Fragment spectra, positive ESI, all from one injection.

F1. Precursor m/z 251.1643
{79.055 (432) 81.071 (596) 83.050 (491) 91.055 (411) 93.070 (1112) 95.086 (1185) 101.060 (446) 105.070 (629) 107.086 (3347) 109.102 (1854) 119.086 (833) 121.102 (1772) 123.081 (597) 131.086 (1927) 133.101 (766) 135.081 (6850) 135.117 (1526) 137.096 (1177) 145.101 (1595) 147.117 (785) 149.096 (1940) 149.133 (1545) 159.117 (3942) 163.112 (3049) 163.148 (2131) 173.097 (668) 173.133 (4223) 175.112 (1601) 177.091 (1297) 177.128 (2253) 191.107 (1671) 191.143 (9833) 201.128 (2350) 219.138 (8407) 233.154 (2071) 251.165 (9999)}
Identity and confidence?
Ion C15H23O3+, likely [M+H]+ of C15H22O3; structure open. Confidence 0.97. tR 9.4 min.
Peak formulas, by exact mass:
  m/z 251.165 C15H23O3+ precursor
  m/z 233.154 C15H21O2+ (H2O lost)
  m/z 219.138 C14H19O2+ (CH4O lost)
  m/z 201.128 C14H17O+ (CH6O2 lost)
  m/z 191.143 C13H19O+ (C2H4O2 lost)
  m/z 191.107 C12H15O2+ (C3H8O lost)
  m/z 177.128 C12H17O+ (C3H6O2 lost)
  m/z 177.091 C11H13O2+ (C4H10O lost)
  m/z 175.112 C12H15O+ (C3H8O2 lost)
  m/z 173.133 C13H17+ (C2H6O3 lost)
  m/z 173.097 C12H13O+ (C3H10O2 lost)
  m/z 163.148 C12H19+ (C3H4O3 lost)
  m/z 163.112 C11H15O+ (C4H8O2 lost)
  m/z 159.117 C12H15+ (C3H8O3 lost)
  m/z 149.133 C11H17+
  m/z 149.096 C10H13O+
  m/z 147.117 C11H15+
  m/z 145.101 C11H13+
  m/z 137.096 C9H13O+
  m/z 135.117 C10H15+
  m/z 135.081 C9H11O+
  m/z 133.101 C10H13+
  m/z 131.086 C10H11+
  m/z 123.081 C8H11O+
  m/z 121.102 C9H13+
  m/z 119.086 C9H11+
  m/z 109.102 C8H13+
  m/z 107.086 C8H11+
  m/z 105.070 C8H9+
  m/z 101.060 C5H9O2+
  m/z 95.086 C7H11+
  m/z 93.070 C7H9+
  m/z 91.055 C7H7+
  m/z 83.050 C5H7O+
  m/z 81.071 C6H9+
  m/z 79.055 C6H7+

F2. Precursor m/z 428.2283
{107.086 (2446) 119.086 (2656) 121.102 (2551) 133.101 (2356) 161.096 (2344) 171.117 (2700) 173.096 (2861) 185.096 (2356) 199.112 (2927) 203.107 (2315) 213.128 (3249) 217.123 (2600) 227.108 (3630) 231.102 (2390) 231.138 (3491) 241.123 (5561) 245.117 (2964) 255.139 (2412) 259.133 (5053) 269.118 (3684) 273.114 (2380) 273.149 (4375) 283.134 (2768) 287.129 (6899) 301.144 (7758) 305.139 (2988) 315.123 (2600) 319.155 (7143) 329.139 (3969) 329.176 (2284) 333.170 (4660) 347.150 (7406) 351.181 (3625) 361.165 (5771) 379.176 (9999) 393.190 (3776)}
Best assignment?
Ion C21H34NO8+, likely [M+NH4]+ of C21H30O8; structure open. Confidence 0.97. tR 9.4 min.
Peak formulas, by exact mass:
  m/z 379.176 C20H27O7+ (CH7NO lost)
  m/z 361.165 C20H25O6+ (CH9NO2 lost)
  m/z 351.181 C19H27O6+ (C2H7NO2 lost)
  m/z 347.150 C19H23O6+ (C2H11NO2 lost)
  m/z 333.170 C19H25O5+ (C2H9NO3 lost)
  m/z 329.176 C20H25O4+ (CH9NO4 lost)
  m/z 329.139 C19H21O5+ (C2H13NO3 lost)
  m/z 319.155 C18H23O5+
  m/z 315.123 C18H19O5+
  m/z 301.144 C18H21O4+
  m/z 283.134 C18H19O3+
  m/z 231.138 C15H19O2+
  m/z 231.102 C14H15O3+
  m/z 227.108 C15H15O2+
  m/z 217.123 C14H17O2+
  m/z 213.128 C15H17O+
  m/z 203.107 C13H15O2+
  m/z 199.112 C14H15O+
  m/z 185.096 C13H13O+
  m/z 173.096 C12H13O+
  m/z 171.117 C13H15+
  m/z 161.096 C11H13O+
  m/z 133.101 C10H13+
  m/z 121.102 C9H13+
  m/z 119.086 C9H11+
  m/z 107.086 C8H11+

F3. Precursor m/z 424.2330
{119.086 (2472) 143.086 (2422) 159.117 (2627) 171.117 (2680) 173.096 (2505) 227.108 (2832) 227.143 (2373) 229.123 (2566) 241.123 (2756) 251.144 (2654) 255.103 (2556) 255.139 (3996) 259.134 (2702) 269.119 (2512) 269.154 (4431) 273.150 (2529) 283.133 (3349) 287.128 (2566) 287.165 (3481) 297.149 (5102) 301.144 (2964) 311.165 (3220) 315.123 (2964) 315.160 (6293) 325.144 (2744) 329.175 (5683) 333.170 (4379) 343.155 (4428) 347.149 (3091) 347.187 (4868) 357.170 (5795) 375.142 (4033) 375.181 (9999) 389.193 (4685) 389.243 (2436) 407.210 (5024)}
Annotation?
Ion C22H34NO7+, likely [M+NH4]+ of C22H30O7; structure open. Confidence 0.97. tR 9.4 min.
Peak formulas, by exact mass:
  m/z 375.181 C21H27O6+ (CH7NO lost)
  m/z 357.170 C21H25O5+ (CH9NO2 lost)
  m/z 347.187 C20H27O5+ (C2H7NO2 lost)
  m/z 343.155 C20H23O5+ (C2H11NO2 lost)
  m/z 333.170 C19H25O5+ (C3H9NO2 lost)
  m/z 329.175 C20H25O4+ (C2H9NO3 lost)
  m/z 325.144 C20H21O4+ (C2H13NO3 lost)
  m/z 315.160 C19H23O4+
  m/z 311.165 C20H23O3+
  m/z 297.149 C19H21O3+
  m/z 287.165 C18H23O3+
  m/z 273.150 C17H21O3+
  m/z 259.134 C16H19O3+
  m/z 229.123 C15H17O2+
  m/z 227.143 C16H19O+
  m/z 227.108 C15H15O2+
  m/z 173.096 C12H13O+
  m/z 171.117 C13H15+
  m/z 159.117 C12H15+
  m/z 143.086 C11H11+
  m/z 119.086 C9H11+

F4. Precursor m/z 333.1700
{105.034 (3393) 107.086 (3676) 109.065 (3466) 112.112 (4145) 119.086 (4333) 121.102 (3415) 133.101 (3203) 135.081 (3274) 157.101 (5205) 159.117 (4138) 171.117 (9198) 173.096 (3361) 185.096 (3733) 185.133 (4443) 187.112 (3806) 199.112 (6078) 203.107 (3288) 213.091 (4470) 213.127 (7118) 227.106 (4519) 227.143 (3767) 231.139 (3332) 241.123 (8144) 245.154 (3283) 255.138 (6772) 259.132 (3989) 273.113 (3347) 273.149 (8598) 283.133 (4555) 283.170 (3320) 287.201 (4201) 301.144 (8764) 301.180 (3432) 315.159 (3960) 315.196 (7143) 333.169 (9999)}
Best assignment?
Ion formula C19H25O5+; adduct and structure open. Confidence 1.00. tR 9.4 min.
Peak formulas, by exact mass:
  m/z 333.169 C19H25O5+ precursor
  m/z 315.159 C19H23O4+ (H2O lost)
  m/z 301.144 C18H21O4+ (CH4O lost)
  m/z 283.133 C18H19O3+ (CH6O2 lost)
  m/z 273.149 C17H21O3+ (C2H4O2 lost)
  m/z 273.113 C16H17O4+ (C3H8O lost)
  m/z 255.138 C17H19O2+ (C2H6O3 lost)
  m/z 245.154 C16H21O2+ (C3H4O3 lost)
  m/z 241.123 C16H17O2+ (C3H8O3 lost)
  m/z 231.139 C15H19O2+
  m/z 213.127 C15H17O+
  m/z 213.091 C14H13O2+
  m/z 203.107 C13H15O2+
  m/z 199.112 C14H15O+
  m/z 187.112 C13H15O+
  m/z 185.133 C14H17+
  m/z 185.096 C13H13O+
  m/z 173.096 C12H13O+
  m/z 171.117 C13H15+
  m/z 159.117 C12H15+
  m/z 157.101 C12H13+
  m/z 135.081 C9H11O+
  m/z 133.101 C10H13+
  m/z 121.102 C9H13+
  m/z 119.086 C9H11+
  m/z 109.065 C7H9O+
  m/z 107.086 C8H11+
  m/z 105.034 C7H5O+

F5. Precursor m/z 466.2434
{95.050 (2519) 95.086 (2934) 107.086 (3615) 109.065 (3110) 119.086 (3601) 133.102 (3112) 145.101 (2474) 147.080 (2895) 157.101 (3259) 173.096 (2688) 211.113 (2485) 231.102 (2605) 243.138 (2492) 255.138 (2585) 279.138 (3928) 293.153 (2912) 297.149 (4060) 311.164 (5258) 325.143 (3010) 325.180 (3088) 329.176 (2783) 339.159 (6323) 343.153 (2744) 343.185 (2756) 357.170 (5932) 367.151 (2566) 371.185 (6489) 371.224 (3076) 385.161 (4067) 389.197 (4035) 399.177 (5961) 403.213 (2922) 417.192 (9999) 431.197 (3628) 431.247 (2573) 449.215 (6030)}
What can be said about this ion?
Ion C24H36NO8+, likely [M+NH4]+ of C24H32O8; structure open. Confidence 0.94. tR 9.4 min.
Peak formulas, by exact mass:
  m/z 417.192 C23H29O7+ (CH7NO lost)
  m/z 403.213 C23H31O6+ (CH5NO2 lost)
  m/z 389.197 C22H29O6+ (C2H7NO2 lost)
  m/z 371.224 C23H31O4+ (CH5NO4 lost)
  m/z 329.176 C20H25O4+
  m/z 325.180 C21H25O3+
  m/z 255.138 C17H19O2+
  m/z 243.138 C16H19O2+
  m/z 231.102 C14H15O3+
  m/z 211.113 C15H15O+
  m/z 173.096 C12H13O+
  m/z 157.101 C12H13+
  m/z 147.080 C10H11O+
  m/z 145.101 C11H13+
  m/z 133.102 C10H13+
  m/z 119.086 C9H11+
  m/z 109.065 C7H9O+
  m/z 107.086 C8H11+
  m/z 95.086 C7H11+
  m/z 95.050 C6H7O+

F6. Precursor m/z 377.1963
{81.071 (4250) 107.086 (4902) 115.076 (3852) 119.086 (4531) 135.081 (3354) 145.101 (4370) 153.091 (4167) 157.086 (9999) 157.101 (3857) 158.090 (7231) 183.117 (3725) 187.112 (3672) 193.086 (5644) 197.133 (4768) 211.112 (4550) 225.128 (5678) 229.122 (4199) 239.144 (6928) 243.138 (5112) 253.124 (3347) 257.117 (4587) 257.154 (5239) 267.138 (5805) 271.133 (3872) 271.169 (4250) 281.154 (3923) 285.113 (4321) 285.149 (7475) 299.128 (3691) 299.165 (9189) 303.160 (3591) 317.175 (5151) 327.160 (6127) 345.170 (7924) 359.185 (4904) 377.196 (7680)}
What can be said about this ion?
Ion formula C21H29O6+; adduct and structure open. Confidence 1.00. tR 9.5 min.
Peak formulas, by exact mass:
  m/z 377.196 C21H29O6+ precursor
  m/z 345.170 C20H25O5+ (CH4O lost)
  m/z 327.160 C20H23O4+ (CH6O2 lost)
  m/z 317.175 C19H25O4+ (C2H4O2 lost)
  m/z 303.160 C18H23O4+ (C3H6O2 lost)
  m/z 299.165 C19H23O3+ (C2H6O3 lost)
  m/z 299.128 C18H19O4+ (C3H10O2 lost)
  m/z 285.149 C18H21O3+ (C3H8O3 lost)
  m/z 281.154 C19H21O2+ (C2H8O4 lost)
  m/z 271.133 C17H19O3+
  m/z 267.138 C18H19O2+
  m/z 257.154 C17H21O2+
  m/z 257.117 C16H17O3+
  m/z 243.138 C16H19O2+
  m/z 239.144 C17H19O+
  m/z 229.122 C15H17O2+
  m/z 225.128 C16H17O+
  m/z 211.112 C15H15O+
  m/z 197.133 C15H17+
  m/z 193.086 C11H13O3+
  m/z 187.112 C13H15O+
  m/z 183.117 C14H15+
  m/z 157.101 C12H13+
  m/z 157.086 C8H13O3+
  m/z 153.091 C9H13O2+
  m/z 145.101 C11H13+
  m/z 135.081 C9H11O+
  m/z 119.086 C9H11+
  m/z 115.076 C6H11O2+
  m/z 107.086 C8H11+
  m/z 81.071 C6H9+

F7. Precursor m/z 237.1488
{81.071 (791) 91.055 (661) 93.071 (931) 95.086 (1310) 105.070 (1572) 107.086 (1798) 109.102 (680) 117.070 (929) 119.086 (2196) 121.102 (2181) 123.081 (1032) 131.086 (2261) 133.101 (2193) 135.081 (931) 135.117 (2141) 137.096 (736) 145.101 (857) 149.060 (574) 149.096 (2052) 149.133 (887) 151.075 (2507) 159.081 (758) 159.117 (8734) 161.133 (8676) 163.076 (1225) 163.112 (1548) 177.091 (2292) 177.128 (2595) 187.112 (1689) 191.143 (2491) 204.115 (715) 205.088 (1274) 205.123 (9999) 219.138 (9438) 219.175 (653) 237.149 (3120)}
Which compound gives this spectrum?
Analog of Methyl jasmonate (CCC=CCC1C(=O)CCC1CC(=O)OC); mass difference +12.0000, +C. (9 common, 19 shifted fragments) Formula C14H20O3, [M+H]+. The link is tentative. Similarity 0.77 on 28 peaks. tR 9.5 min.
Peak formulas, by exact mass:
  m/z 237.149 C14H21O3+ precursor
  m/z 219.138 C14H19O2+ (H2O lost)
  m/z 205.123 C13H17O2+ (CH4O lost)
  m/z 187.112 C13H15O+ (CH6O2 lost)
  m/z 177.128 C12H17O+ (C2H4O2 lost)
  m/z 177.091 C11H13O2+ (C3H8O lost)
  m/z 163.112 C11H15O+ (C3H6O2 lost)
  m/z 163.076 C10H11O2+ (C4H10O lost)
  m/z 161.133 C12H17+ (C2H4O3 lost)
  m/z 159.117 C12H15+ (C2H6O3 lost)
  m/z 151.075 C9H11O2+ (C5H10O lost)
  m/z 149.133 C11H17+ (C3H4O3 lost)
  m/z 149.096 C10H13O+ (C4H8O2 lost)
  m/z 149.060 C9H9O2+ (C5H12O lost)
  m/z 145.101 C11H13+ (C3H8O3 lost)
  m/z 135.117 C10H15+
  m/z 135.081 C9H11O+
  m/z 133.101 C10H13+
  m/z 131.086 C10H11+
  m/z 123.081 C8H11O+
  m/z 121.102 C9H13+
  m/z 119.086 C9H11+
  m/z 117.070 C9H9+
  m/z 109.102 C8H13+
  m/z 107.086 C8H11+
  m/z 105.070 C8H9+
  m/z 95.086 C7H11+
  m/z 93.071 C7H9+
  m/z 91.055 C7H7+
  m/z 81.071 C6H9+

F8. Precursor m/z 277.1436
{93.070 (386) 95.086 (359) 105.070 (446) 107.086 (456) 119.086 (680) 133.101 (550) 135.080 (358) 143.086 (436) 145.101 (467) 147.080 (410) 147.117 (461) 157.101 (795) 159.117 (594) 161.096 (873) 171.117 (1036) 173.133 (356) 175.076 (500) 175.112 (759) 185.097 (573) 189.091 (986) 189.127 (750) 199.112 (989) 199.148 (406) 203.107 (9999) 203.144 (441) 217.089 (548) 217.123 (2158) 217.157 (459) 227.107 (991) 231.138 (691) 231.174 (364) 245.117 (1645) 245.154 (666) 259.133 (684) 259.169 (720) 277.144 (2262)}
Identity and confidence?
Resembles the [M+H]+ spectrum of 9-(hydroxymethyl)-3,6-dimethyl-3,3a,4,5,9a,9b-hexahydroazuleno[4,5-b]furan-2,7-dione (CC1=C2C(=O)C=C(CO)C2C2OC(=O)C(C)C2CC1, m/z 263.1278); the precursor differs by +CH2. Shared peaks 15, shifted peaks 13. So [M+H]+ of C16H20O4. The formula is firmer than the structure. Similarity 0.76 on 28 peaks. tR 9.6 min.
Peak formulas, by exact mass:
  m/z 277.144 C16H21O4+ precursor
  m/z 259.133 C16H19O3+ (H2O lost)
  m/z 245.117 C15H17O3+ (CH4O lost)
  m/z 231.138 C15H19O2+ (CH2O2 lost)
  m/z 227.107 C15H15O2+ (CH6O2 lost)
  m/z 217.123 C14H17O2+ (C2H4O2 lost)
  m/z 203.144 C14H19O+ (C2H2O3 lost)
  m/z 203.107 C13H15O2+ (C3H6O2 lost)
  m/z 199.112 C14H15O+ (C2H6O3 lost)
  m/z 189.127 C13H17O+ (C3H4O3 lost)
  m/z 189.091 C12H13O2+ (C4H8O2 lost)
  m/z 185.097 C13H13O+ (C3H8O3 lost)
  m/z 175.112 C12H15O+
  m/z 175.076 C11H11O2+
  m/z 173.133 C13H17+
  m/z 171.117 C13H15+
  m/z 161.096 C11H13O+
  m/z 159.117 C12H15+
  m/z 157.101 C12H13+
  m/z 147.117 C11H15+
  m/z 147.080 C10H11O+
  m/z 145.101 C11H13+
  m/z 143.086 C11H11+
  m/z 135.080 C9H11O+
  m/z 133.101 C10H13+
  m/z 119.086 C9H11+
  m/z 107.086 C8H11+
  m/z 105.070 C8H9+

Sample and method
Source given for the study: environmental samples
Acquired on: Q Exactive
This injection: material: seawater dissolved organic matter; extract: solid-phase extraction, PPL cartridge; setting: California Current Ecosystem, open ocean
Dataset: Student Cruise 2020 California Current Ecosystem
Tags: DOM, Ocean, CCE
